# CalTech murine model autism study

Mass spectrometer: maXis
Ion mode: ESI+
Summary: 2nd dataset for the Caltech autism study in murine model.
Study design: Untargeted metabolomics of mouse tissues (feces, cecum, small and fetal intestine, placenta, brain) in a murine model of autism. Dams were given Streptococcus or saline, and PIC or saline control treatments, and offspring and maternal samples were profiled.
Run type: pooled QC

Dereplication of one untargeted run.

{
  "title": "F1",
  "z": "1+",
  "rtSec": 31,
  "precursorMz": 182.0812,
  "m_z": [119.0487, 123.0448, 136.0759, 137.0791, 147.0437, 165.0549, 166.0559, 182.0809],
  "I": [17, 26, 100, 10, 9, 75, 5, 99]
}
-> Level 2: Tyrosine | C9H11NO3 | [M+H]+ | NC(Cc1ccc(O)cc1)C(=O)O.
Annotated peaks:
- 182.0809: C9H12NO3+ precursor
- 165.0549: C9H9O3+
- 147.0437: C9H7O2+
- 136.0759: C8H10NO+
- 123.0448: C7H7O2+
- 119.0487: C8H7O+

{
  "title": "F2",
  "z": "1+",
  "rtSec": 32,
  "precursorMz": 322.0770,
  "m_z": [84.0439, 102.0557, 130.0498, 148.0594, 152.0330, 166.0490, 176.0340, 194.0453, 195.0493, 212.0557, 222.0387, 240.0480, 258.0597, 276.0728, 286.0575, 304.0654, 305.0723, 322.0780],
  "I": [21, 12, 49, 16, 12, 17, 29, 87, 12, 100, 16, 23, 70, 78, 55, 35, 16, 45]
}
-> Likely formula C11H15NO10 ([M+H]+, ion C11H16NO10+). Likely class: Carboxylic acids and derivatives. Estimated probability 0.96.
Ranked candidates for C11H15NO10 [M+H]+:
- O=C(O)CCC(NC(=O)CC(O)(CC(=O)O)C(=O)O)C(=O)O (0.37)
- O=C(O)CCC(NC(=O)C(O)(CC(=O)O)CC(=O)O)C(=O)O (0.11)
- NC(CCC(=O)O)C(=O)OC(CC(=O)O)(CC(=O)O)C(=O)O (0.06)
- other (0.46)
Annotated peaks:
- 322.0780: C11H16NO10+ precursor
- 305.0723: C11H15NO9+•
- 304.0654: C11H14NO9+
- 258.0597: C10H12NO7+
- 222.0387: C10H8NO5+
- 212.0557: C9H10NO5+
- 194.0453: C9H8NO4+
- 176.0340: C9H6NO3+
- 166.0490: C8H8NO3+
- 152.0330: C7H6NO3+
- 148.0594: C5H10NO4+
- 130.0498: C5H8NO3+
- 102.0557: C4H8NO2+
- 84.0439: C4H6NO+

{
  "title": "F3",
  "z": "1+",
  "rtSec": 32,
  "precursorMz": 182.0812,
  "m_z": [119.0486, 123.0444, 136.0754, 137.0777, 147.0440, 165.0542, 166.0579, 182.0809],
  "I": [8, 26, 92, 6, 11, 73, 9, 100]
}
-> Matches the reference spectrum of Tyrosine. Formula C9H11NO3, ion [M+H]+, structure NC(Cc1ccc(O)cc1)C(=O)O.
Annotated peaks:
- 182.0809: C9H12NO3+ precursor
- 165.0542: C9H9O3+
- 147.0440: C9H7O2+
- 136.0754: C8H10NO+
- 123.0444: C7H7O2+
- 119.0486: C8H7O+

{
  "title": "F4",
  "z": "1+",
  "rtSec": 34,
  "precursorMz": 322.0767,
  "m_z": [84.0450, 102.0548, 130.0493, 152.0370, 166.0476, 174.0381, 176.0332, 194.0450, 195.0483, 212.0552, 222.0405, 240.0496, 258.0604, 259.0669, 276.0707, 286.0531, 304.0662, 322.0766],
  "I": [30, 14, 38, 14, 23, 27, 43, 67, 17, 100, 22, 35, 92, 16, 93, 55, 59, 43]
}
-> Likely formula C11H15NO10 ([M+H]+, ion C11H16NO10+). Estimated probability 0.97.
Ranked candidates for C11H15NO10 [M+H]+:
- O=C(O)CCC(NC(=O)CC(O)(CC(=O)O)C(=O)O)C(=O)O (0.37)
- O=C(O)CCC(NC(=O)C(O)(CC(=O)O)CC(=O)O)C(=O)O (0.11)
- NC(CCC(=O)O)C(=O)OC(CC(=O)O)(CC(=O)O)C(=O)O (0.06)
- other (0.46)
Annotated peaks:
- 322.0766: C11H16NO10+ precursor
- 304.0662: C11H14NO9+
- 276.0707: C10H14NO8+
- 258.0604: C10H12NO7+
- 240.0496: C10H10NO6+
- 212.0552: C9H10NO5+
- 194.0450: C9H8NO4+
- 176.0332: C9H6NO3+
- 130.0493: C5H8NO3+
- 102.0548: C4H8NO2+
- 84.0450: C4H6NO+

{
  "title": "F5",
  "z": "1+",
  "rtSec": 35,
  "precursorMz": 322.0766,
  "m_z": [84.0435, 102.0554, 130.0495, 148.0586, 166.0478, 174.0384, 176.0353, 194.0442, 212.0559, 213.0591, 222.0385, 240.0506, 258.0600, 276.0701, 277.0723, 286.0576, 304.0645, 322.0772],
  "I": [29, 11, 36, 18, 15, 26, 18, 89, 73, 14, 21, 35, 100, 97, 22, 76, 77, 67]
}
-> Composition C11H16NO10+; not identified further. Likely class: Carboxylic acids and derivatives. Estimated probability 1.00.
Annotated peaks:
- 322.0772: C11H16NO10+ precursor
- 304.0645: C11H14NO9+
- 276.0701: C10H14NO8+
- 258.0600: C10H12NO7+
- 240.0506: C10H10NO6+
- 222.0385: C10H8NO5+
- 212.0559: C9H10NO5+
- 194.0442: C9H8NO4+
- 130.0495: C5H8NO3+
- 102.0554: C4H8NO2+
- 84.0435: C4H6NO+

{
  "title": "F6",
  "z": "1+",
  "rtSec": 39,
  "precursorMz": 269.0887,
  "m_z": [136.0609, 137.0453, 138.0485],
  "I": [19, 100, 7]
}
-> [M+H]+ of C10H12N4O5: Inosine, O=c1nc[nH]c2c1ncn2C1OC(CO)C(O)C1O. Estimated probability 0.90.
Ranked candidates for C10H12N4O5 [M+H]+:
- Inosine, O=c1nc[nH]c2c1ncn2C1OC(CO)C(O)C1O (0.90)
- other (0.10)
Annotated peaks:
- 137.0453: C5H5N4O+ (piece *n1cnc2c(=O)nc[nH]c21)
- 136.0609: C4H10NO4+

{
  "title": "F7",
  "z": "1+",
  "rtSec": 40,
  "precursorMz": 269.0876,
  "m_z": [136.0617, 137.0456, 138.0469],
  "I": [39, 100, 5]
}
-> [M+H]+ of C10H12N4O5: Inosine, O=c1nc[nH]c2c1ncn2C1OC(CO)C(O)C1O. Likely class: Purine nucleosides. Estimated probability 0.91.
Ranked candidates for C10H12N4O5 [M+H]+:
- Inosine, O=c1nc[nH]c2c1ncn2C1OC(CO)C(O)C1O (0.91)
- other (0.09)
Annotated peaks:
- 137.0456: C5H5N4O+ (piece *n1cnc2c(=O)nc[nH]c21)

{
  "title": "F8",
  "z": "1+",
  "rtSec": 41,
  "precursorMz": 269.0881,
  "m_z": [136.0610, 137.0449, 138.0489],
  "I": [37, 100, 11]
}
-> [M+H]+ of C10H12N4O5: Inosine, O=c1nc[nH]c2c1ncn2C1OC(CO)C(O)C1O. Estimated probability 0.91.
Ranked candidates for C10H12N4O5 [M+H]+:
- Inosine, O=c1nc[nH]c2c1ncn2C1OC(CO)C(O)C1O (0.91)
- other (0.09)
Annotated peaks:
- 137.0449: C5H5N4O+ (piece *n1cnc2c(=O)nc[nH]c21)
- 136.0610: C4H10NO4+

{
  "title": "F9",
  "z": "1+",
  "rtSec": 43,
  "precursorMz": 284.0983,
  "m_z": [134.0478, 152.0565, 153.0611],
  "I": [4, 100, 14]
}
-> Likely formula C10H13N5O5 ([M+H]+, ion C10H14N5O5+). Estimated probability 0.94.
Ranked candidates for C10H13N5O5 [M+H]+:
- Guanosine, Nc1nc2c(ncn2C2OC(CO)C(O)C2O)c(=O)[nH]1 (0.31)
- Crotonoside, Nc1nc(O)nc2c1ncn2C1OC(CO)C(O)C1O (0.11)
- N=c1ncn(O)c2c1ncn2C1OC(CO)C(O)C1O (0.06)
- other (0.52)
Annotated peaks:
- 152.0565: C5H6N5O+

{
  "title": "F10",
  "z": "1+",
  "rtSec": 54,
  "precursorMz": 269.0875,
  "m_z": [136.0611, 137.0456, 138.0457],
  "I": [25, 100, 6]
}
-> [M+H]+ of C10H12N4O5: Inosine, O=c1nc[nH]c2c1ncn2C1OC(CO)C(O)C1O. Likely class: Purine nucleosides. Estimated probability 0.91.
Ranked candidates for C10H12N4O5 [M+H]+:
- Inosine, O=c1nc[nH]c2c1ncn2C1OC(CO)C(O)C1O (0.91)
- other (0.09)
Annotated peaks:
- 137.0456: C5H5N4O+ (piece *n1cnc2c(=O)nc[nH]c21)
- 136.0611: C4H10NO4+

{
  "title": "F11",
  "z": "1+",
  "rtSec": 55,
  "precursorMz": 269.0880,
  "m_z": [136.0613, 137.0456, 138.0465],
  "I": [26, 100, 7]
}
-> [M+H]+ of C10H12N4O5: Inosine, O=c1nc[nH]c2c1ncn2C1OC(CO)C(O)C1O. Estimated probability 0.91.
Ranked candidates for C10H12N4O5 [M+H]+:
- Inosine, O=c1nc[nH]c2c1ncn2C1OC(CO)C(O)C1O (0.91)
- other (0.09)
Annotated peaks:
- 137.0456: C5H5N4O+ (piece *n1cnc2c(=O)nc[nH]c21)

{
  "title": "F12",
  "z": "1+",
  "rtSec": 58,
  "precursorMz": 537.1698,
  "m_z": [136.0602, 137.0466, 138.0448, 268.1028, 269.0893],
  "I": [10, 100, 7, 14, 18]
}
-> Composition C20H25N8O10+; not identified further. Estimated probability 0.91.
Ranked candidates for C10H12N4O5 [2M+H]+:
- Inosine, O=c1nc[nH]c2c1ncn2C1OC(CO)C(O)C1O (0.30)
- other (0.70)
Annotated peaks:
- 269.0893: C11H9N8O+
- 137.0466: C7H7NO2+•
- 136.0602: C4H10NO4+

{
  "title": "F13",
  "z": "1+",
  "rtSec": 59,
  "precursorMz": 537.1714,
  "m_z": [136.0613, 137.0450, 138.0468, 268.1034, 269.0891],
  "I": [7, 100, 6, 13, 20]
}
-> Composition C20H25N8O10+; not identified further. Estimated probability 0.91.
Ranked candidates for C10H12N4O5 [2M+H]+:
- Inosine, O=c1nc[nH]c2c1ncn2C1OC(CO)C(O)C1O (0.30)
- other (0.70)
Annotated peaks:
- 269.0891: C11H9N8O+
- 136.0613: C5H6N5+

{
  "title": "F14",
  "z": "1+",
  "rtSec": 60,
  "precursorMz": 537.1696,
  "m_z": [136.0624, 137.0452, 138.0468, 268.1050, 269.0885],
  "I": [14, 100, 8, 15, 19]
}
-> Composition C20H25N8O10+; not identified further. Likely class: Purine nucleosides. Estimated probability 0.91.
Ranked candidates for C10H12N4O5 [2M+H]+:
- Inosine, O=c1nc[nH]c2c1ncn2C1OC(CO)C(O)C1O (0.30)
- other (0.70)
Annotated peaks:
- 136.0624: C5H6N5+

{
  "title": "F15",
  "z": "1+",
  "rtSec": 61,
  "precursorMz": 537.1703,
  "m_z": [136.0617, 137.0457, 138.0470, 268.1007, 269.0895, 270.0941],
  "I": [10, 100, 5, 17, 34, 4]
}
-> Composition C20H25N8O10+; not identified further. Estimated probability 0.91.
Ranked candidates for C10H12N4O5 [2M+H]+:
- Inosine, O=c1nc[nH]c2c1ncn2C1OC(CO)C(O)C1O (0.30)
- other (0.70)
Annotated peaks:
- 269.0895: C11H9N8O+
- 137.0457: C5H5N4O+
- 136.0617: C5H6N5+

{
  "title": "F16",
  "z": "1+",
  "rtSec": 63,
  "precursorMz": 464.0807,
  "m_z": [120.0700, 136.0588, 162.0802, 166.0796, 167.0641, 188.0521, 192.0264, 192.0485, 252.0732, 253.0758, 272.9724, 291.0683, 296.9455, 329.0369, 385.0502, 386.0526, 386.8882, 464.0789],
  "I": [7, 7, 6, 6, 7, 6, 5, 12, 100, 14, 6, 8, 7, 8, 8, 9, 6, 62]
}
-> [M+H]+ of C14H18N5O11P. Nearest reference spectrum 2-[[9-[(2S,3S,4R,5R)-3,4-dihydroxy-5-(phosphonooxymethyl)oxolan-2-yl]purin-6-yl]amino]butanedioic acid, O=C(O)CC(Nc1ncnc2c1ncn2C1OC(COP(=O)(O)O)C(O)C1O)C(=O)O; the fit is partial, so an isomer is as likely.

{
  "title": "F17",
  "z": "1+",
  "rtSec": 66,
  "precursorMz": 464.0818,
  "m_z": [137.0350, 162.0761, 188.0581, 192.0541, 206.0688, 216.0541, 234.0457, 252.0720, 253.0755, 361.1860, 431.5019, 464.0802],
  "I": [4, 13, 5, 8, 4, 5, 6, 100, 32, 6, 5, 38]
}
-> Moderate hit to 2-[[9-[(2S,3S,4R,5R)-3,4-dihydroxy-5-(phosphonooxymethyl)oxolan-2-yl]purin-6-yl]amino]butanedioic acid, O=C(O)CC(Nc1ncnc2c1ncn2C1OC(COP(=O)(O)O)C(O)C1O)C(=O)O; C14H18N5O11P as [M+H]+. The formula is firmer than the structure.
Annotated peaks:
- 464.0802: C14H19N5O11P+ precursor
- 206.0688: C6H13N3O3P+
- 162.0761: C6H12NO4+

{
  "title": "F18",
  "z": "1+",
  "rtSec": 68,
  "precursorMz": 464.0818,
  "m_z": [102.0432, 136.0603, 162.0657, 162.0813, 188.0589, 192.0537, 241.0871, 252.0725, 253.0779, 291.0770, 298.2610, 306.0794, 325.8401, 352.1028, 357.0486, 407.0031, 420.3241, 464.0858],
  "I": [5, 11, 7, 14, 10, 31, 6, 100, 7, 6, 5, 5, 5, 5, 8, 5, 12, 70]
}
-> [M+H]+ of C14H18N5O11P. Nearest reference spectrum 2-[[9-[(2S,3S,4R,5R)-3,4-dihydroxy-5-(phosphonooxymethyl)oxolan-2-yl]purin-6-yl]amino]butanedioic acid, O=C(O)CC(Nc1ncnc2c1ncn2C1OC(COP(=O)(O)O)C(O)C1O)C(=O)O; the fit is partial, so an isomer is as likely.
Annotated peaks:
- 464.0858: C14H19N5O11P+ precursor
- 252.0725: C9H10N5O4+
- 192.0537: C5H11N3O3P+
- 136.0603: C4H10NO4+

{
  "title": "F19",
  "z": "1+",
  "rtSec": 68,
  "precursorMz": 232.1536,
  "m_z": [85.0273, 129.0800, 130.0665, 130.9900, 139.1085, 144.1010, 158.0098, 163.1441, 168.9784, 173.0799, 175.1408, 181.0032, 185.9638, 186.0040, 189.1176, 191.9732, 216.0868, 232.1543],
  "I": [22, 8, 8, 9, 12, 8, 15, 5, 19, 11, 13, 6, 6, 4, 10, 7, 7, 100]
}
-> Level 3: CAR 4:0 | C11H21NO4 | [M+H]+.
Annotated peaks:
- 232.1543: C11H22NO4+ precursor
- 173.0799: C8H13O4+
- 144.1010: C7H14NO2+

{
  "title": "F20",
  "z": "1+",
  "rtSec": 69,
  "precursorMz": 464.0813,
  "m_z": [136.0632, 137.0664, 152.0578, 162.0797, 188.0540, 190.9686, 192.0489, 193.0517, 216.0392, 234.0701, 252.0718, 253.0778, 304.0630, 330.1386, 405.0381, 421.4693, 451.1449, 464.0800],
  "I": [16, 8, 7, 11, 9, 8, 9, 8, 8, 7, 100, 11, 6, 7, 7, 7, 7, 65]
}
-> [M+H]+ of C14H18N5O11P: N(6)-(1,2-dicarboxyethyl)-AMP, O=C(O)CC(Nc1ncnc2c1ncn2C1OC(COP(=O)(O)O)C(O)C1O)C(=O)O. Estimated probability 0.92.
Ranked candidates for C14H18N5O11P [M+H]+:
- N(6)-(1,2-dicarboxyethyl)-AMP, O=C(O)CC(Nc1ncnc2c1ncn2C1OC(COP(=O)(O)O)C(O)C1O)C(=O)O (0.92)
- other (0.08)
Annotated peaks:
- 464.0800: C14H19N5O11P+ precursor
- 216.0392: C10H6N3O3+

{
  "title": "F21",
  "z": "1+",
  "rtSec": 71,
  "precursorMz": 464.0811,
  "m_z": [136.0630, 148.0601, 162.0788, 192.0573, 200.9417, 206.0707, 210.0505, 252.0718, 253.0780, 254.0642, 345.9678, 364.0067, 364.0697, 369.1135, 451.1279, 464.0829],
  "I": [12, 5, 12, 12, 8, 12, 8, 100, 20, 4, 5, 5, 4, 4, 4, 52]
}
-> [M+H]+ of C14H18N5O11P. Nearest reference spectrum 2-[[9-[(2S,3S,4R,5R)-3,4-dihydroxy-5-(phosphonooxymethyl)oxolan-2-yl]purin-6-yl]amino]butanedioic acid, O=C(O)CC(Nc1ncnc2c1ncn2C1OC(COP(=O)(O)O)C(O)C1O)C(=O)O; the fit is partial, so an isomer is as likely.
Annotated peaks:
- 464.0829: C14H19N5O11P+ precursor
- 206.0707: C13H8N3+

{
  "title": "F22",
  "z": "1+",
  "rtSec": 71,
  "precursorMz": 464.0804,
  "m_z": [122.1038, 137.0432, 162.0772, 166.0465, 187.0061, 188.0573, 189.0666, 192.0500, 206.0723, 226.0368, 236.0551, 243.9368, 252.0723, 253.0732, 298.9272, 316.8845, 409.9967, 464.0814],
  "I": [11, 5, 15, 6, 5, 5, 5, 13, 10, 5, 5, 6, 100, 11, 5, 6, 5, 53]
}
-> C14H18N5O11P, [M+H]+: 2-[[9-[(2S,3S,4R,5R)-3,4-dihydroxy-5-(phosphonooxymethyl)oxolan-2-yl]purin-6-yl]amino]butanedioic acid or an isomer (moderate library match). O=C(O)CC(Nc1ncnc2c1ncn2C1OC(COP(=O)(O)O)C(O)C1O)C(=O)O.
Annotated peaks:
- 464.0814: C14H19N5O11P+ precursor
- 252.0723: C9H10N5O4+
- 192.0500: C6H10NO6+
- 162.0772: C7H8N5+

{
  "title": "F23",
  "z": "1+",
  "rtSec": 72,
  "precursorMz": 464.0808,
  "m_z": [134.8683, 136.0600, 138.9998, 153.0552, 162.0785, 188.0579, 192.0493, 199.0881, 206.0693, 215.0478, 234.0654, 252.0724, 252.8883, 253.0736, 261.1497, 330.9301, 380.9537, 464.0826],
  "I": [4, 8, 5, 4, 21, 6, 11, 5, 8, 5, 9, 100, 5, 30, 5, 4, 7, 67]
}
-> Tentative: 2-[[9-[(2S,3S,4R,5R)-3,4-dihydroxy-5-(phosphonooxymethyl)oxolan-2-yl]purin-6-yl]amino]butanedioic acid (C14H18N5O11P, [M+H]+), O=C(O)CC(Nc1ncnc2c1ncn2C1OC(COP(=O)(O)O)C(O)C1O)C(=O)O, or a close isomer.
Annotated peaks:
- 464.0826: C14H19N5O11P+ precursor
- 252.0724: C9H10N5O4+
- 234.0654: C14H8N3O+
- 206.0693: C6H13N3O3P+
- 192.0493: C6H10NO6+
- 136.0600: C4H10NO4+

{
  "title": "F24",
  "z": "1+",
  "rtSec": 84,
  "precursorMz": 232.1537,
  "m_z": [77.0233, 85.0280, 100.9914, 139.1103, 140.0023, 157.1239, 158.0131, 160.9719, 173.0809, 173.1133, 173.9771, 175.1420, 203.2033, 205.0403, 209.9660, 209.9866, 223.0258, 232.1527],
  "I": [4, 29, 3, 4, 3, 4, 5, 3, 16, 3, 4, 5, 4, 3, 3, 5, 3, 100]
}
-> Composition C11H22NO4+; not identified further. Estimated probability 0.96.
Annotated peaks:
- 232.1527: C11H22NO4+ precursor
- 173.0809: C8H13O4+
- 85.0280: C4H5O2+
- 77.0233: C2H5O3+

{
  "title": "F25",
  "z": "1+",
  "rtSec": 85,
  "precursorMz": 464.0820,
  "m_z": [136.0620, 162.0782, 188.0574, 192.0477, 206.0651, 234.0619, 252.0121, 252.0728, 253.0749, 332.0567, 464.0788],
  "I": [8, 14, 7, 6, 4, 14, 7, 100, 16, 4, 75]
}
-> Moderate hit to 2-[[9-[(2S,3S,4R,5R)-3,4-dihydroxy-5-(phosphonooxymethyl)oxolan-2-yl]purin-6-yl]amino]butanedioic acid, O=C(O)CC(Nc1ncnc2c1ncn2C1OC(COP(=O)(O)O)C(O)C1O)C(=O)O; C14H18N5O11P as [M+H]+. The formula is firmer than the structure.
Annotated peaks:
- 464.0788: C14H19N5O11P+ precursor
- 252.0728: C9H10N5O4+
- 234.0619: C9H8N5O3+
- 136.0620: C5H6N5+

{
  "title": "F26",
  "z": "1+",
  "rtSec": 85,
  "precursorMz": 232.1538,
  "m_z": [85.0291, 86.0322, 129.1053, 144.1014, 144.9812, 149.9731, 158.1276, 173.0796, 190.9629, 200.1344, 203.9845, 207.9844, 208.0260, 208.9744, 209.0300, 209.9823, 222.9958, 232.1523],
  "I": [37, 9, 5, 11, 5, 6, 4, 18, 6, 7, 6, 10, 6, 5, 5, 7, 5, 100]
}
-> CAR 4:0, C11H21NO4, [M+H]+; acylcarnitine by its class-specific fragments.
Annotated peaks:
- 232.1523: C11H22NO4+ precursor
- 173.0796: C8H13O4+
- 144.1014: C7H14NO2+
- 85.0291: C4H5O2+

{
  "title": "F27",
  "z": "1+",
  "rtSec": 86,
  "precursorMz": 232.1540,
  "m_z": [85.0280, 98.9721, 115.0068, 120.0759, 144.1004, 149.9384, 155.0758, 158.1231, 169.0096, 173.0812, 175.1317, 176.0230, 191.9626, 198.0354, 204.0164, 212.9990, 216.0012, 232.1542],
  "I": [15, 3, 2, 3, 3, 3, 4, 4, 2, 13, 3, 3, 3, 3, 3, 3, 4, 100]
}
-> Lipid: CAR 4:0 (C11H21NO4, [M+H]+).
Annotated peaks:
- 232.1542: C11H22NO4+ precursor
- 175.1317: C9H19O3+
- 173.0812: C8H13O4+
- 85.0280: C4H5O2+

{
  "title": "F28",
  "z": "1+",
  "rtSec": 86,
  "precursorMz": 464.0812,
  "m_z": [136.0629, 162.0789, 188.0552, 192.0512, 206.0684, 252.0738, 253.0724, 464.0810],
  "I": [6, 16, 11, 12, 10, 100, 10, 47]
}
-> 2-[[9-[(2S,3S,4R,5R)-3,4-dihydroxy-5-(phosphonooxymethyl)oxolan-2-yl]purin-6-yl]amino]butanedioic acid, C14H18N5O11P, [M+H]+, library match (level 2). SMILES O=C(O)CC(Nc1ncnc2c1ncn2C1OC(COP(=O)(O)O)C(O)C1O)C(=O)O.
Annotated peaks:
- 464.0810: C14H19N5O11P+ precursor
- 252.0738: C7H15N3O5P+
- 206.0684: C6H13N3O3P+
- 192.0512: C7H6N5O2+
- 188.0552: C7H10NO5+

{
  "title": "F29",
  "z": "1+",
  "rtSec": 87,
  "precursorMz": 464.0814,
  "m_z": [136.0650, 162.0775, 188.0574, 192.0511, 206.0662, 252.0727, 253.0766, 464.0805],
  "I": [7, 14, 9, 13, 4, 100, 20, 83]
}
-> Putatively 2-[[9-[(2S,3S,4R,5R)-3,4-dihydroxy-5-(phosphonooxymethyl)oxolan-2-yl]purin-6-yl]amino]butanedioic acid (C14H18N5O11P, [M+H]+): O=C(O)CC(Nc1ncnc2c1ncn2C1OC(COP(=O)(O)O)C(O)C1O)C(=O)O.
Annotated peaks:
- 464.0805: C14H19N5O11P+ precursor
- 252.0727: C9H10N5O4+ (piece *n1cnc2c(NC(CC(=O)O)C(=O)O)ncnc21)
- 192.0511: C7H6N5O2+
- 162.0775: C7H8N5+
